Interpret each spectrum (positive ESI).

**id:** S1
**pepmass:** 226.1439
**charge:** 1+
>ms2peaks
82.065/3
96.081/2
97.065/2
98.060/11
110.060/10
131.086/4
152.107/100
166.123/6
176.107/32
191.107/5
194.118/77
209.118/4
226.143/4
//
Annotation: Ion C12H20NO3+, likely [M+H]+ of C12H19NO3; structure open. Confidence 0.87. Retention time: 6.3 min.
Fragment ions: m/z 98.060 C5H8NO+ | m/z 110.060 C6H8NO+ | m/z 152.107 C9H14NO+ | m/z 166.123 C10H16NO+ | m/z 176.107 C11H14NO+ | m/z 191.107 C12H15O2+ | m/z 194.118 C11H16NO2+ | m/z 209.118 C12H17O3+ | m/z 226.143 C12H20NO3+ precursor

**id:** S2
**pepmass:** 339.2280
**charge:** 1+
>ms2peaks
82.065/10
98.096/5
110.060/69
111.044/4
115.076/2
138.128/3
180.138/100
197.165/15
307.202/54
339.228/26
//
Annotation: Ion C18H31N2O4+, likely [M+H]+ of C18H30N2O4; structure open. Confidence 0.87. Retention time: 6.4 min.
Fragment ions: m/z 82.065 C5H8N+ | m/z 98.096 C6H12N+ | m/z 110.060 C6H8NO+ | m/z 111.044 C6H7O2+ | m/z 180.138 C11H18NO+ | m/z 197.165 C11H21N2O+ | m/z 307.202 C17H27N2O3+ | m/z 339.228 C18H31N2O4+ precursor

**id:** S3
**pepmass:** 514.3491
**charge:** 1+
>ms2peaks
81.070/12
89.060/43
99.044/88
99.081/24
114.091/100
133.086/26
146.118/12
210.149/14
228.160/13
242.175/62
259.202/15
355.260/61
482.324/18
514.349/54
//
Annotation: Ion C26H48N3O7+, likely [M+H]+ of C26H47N3O7; structure open. Confidence 0.98. Retention time: 6.6 min.
Possible structures for C26H47N3O7 [M+H]+ (probability): COC(=O)CCCCCNC(=O)CCCCCNC(=O)CCCCCNC(=O)CCCCC(=O)OC: 44% | none of these: 56%
Fragment ions: m/z 81.070 C6H9+ | m/z 99.044 C5H7O2+ | m/z 99.081 C6H11O+ | m/z 114.091 C6H12NO+ | m/z 146.118 C7H16NO2+ | m/z 210.149 C12H20NO2+ | m/z 228.160 C12H22NO3+ | m/z 242.175 C13H24NO3+ | m/z 259.202 C13H27N2O3+ | m/z 355.260 C19H35N2O4+ | m/z 482.324 C25H44N3O6+ | m/z 514.349 C26H48N3O7+ precursor

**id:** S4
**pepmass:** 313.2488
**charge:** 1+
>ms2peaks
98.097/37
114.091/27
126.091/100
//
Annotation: Tentative composition C17H33N2O3+. Confidence 0.65. Retention time: 6.7 min.
Fragment ions: m/z 98.097 C6H12N+ | m/z 114.091 C6H12NO+ | m/z 126.091 C7H12NO+

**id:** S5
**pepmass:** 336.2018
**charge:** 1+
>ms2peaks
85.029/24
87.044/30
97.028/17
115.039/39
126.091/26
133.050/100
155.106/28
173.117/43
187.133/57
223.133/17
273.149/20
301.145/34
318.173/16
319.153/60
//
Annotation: Composition C15H30NO7+; not identified further. Confidence 0.91. Retention time: 6.8 min.
Fragment ions: m/z 85.029 C4H5O2+ | m/z 87.044 C4H7O2+ | m/z 97.028 C5H5O2+ | m/z 115.039 C5H7O3+ | m/z 133.050 C5H9O4+ | m/z 155.106 C9H15O2+ | m/z 173.117 C9H17O3+ | m/z 187.133 C10H19O3+ | m/z 223.133 C13H19O3+

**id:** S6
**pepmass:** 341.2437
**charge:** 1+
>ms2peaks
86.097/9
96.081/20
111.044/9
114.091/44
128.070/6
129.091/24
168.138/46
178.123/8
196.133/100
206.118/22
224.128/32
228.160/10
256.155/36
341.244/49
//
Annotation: Ion C18H33N2O4+, likely [M+H]+ of C18H32N2O4; structure open. Confidence 0.71. Retention time: 6.8 min.
Fragment ions: m/z 86.097 C5H12N+ | m/z 96.081 C6H10N+ | m/z 111.044 C6H7O2+ | m/z 114.091 C6H12NO+ | m/z 128.070 C6H10NO2+ | m/z 129.091 C7H13O2+ | m/z 168.138 C10H18NO+ | m/z 178.123 C11H16NO+ | m/z 196.133 C11H18NO2+ | m/z 224.128 C12H18NO3+ | m/z 228.160 C12H22NO3+ | m/z 256.155 C13H22NO4+ | m/z 341.244 C18H33N2O4+ precursor

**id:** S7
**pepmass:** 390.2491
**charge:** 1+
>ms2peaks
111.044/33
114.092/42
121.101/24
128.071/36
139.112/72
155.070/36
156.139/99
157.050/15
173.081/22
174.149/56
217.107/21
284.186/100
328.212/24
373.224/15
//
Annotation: Composition C19H36NO7+; not identified further. Confidence 0.99. Retention time: 7.0 min.
Fragment ions: m/z 111.044 C6H7O2+ | m/z 114.092 C6H12NO+ | m/z 121.101 C9H13+ | m/z 128.071 C6H10NO2+ | m/z 139.112 C9H15O+ | m/z 155.070 C8H11O3+ | m/z 156.139 C9H18NO+ | m/z 157.050 C7H9O4+ | m/z 173.081 C8H13O4+ | m/z 174.149 C9H20NO2+ | m/z 217.107 C10H17O5+ | m/z 284.186 C15H26NO4+ | m/z 328.212 C17H30NO5+ | m/z 373.224 C19H33O7+

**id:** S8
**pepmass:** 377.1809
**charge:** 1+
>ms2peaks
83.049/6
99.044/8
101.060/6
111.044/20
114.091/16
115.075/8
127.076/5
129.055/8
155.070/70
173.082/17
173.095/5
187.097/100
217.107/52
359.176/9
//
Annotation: Ion C17H29O9+, likely [M+H]+ of C17H28O9; structure open. Confidence 0.96. Retention time: 7.1 min.
Fragment ions: m/z 83.049 C5H7O+ | m/z 99.044 C5H7O2+ | m/z 101.060 C5H9O2+ | m/z 111.044 C6H7O2+ | m/z 115.075 C6H11O2+ | m/z 127.076 C7H11O2+ | m/z 129.055 C6H9O3+ | m/z 155.070 C8H11O3+ | m/z 173.082 C8H13O4+ | m/z 173.095 C12H13O+ | m/z 187.097 C9H15O4+ | m/z 217.107 C10H17O5+

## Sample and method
Source given for the study: environmental samples
MS platform: Q Exactive
Material: reef water dissolved organic matter
Setting: coral reef
Project: Moorea2021 Diel PearlJam Recharge
